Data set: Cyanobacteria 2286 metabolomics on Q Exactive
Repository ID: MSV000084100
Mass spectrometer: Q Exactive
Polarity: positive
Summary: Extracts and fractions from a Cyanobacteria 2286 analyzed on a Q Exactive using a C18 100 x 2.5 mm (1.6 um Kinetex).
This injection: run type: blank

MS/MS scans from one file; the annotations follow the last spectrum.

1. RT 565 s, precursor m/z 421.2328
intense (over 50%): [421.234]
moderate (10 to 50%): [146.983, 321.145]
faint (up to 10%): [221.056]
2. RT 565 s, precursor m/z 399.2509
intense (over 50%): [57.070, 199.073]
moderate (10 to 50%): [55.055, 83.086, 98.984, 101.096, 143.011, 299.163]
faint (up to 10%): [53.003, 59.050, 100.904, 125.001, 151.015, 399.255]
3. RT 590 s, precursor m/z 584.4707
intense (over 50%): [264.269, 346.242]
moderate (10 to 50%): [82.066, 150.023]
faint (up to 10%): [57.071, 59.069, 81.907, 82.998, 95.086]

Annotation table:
1 (421.2328): Likely formula C18H39O7P ([M+Na]+, ion C18H39NaO7P+). Likely class: Organic phosphoric acids and derivatives.
Candidates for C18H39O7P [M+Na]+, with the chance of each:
0.17 Tri(butoxyethyl)phosphate, CCCCOCCOP(=O)(OCCOCCCC)OCCOCCCC
0.83 none of these
Peaks:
146.983: C2H5NaO4P+
221.056: C6H15NaO5P+
321.145: C12H27NaO6P+
421.234: precursor
2 (399.2509): C18H39O7P, seen as [M+H]+; assigned to Tri(butoxyethyl)phosphate, CCCCOCCOP(=O)(OCCOCCCC)OCCOCCCC. Likely class: Organic phosphoric acids and derivatives.
Candidates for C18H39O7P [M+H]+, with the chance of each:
0.97 Tri(butoxyethyl)phosphate, CCCCOCCOP(=O)(OCCOCCCC)OCCOCCCC
0.03 none of these
Peaks:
55.055: C4H7+
57.070: C4H9+ (piece *CCCC)
59.050: C3H7O+
83.086: C6H11+
98.984: H4O4P+
101.096: C6H13O+ (piece *CCOCCCC)
143.011: C2H8O5P+
199.073: C6H16O5P+
299.163: C12H28O6P+ (piece *OP(=O)(OCCOCCCC)OCCOCCCC)
399.255: precursor
3 (584.4707): The ion is C34H66NO4S+. (p = 0.98).
Peaks:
57.071: C4H9+
82.066: C5H8N+
95.086: C7H11+
150.023: C4H8NO3S+
264.269: C18H34N+
346.242: C18H36NO3S+
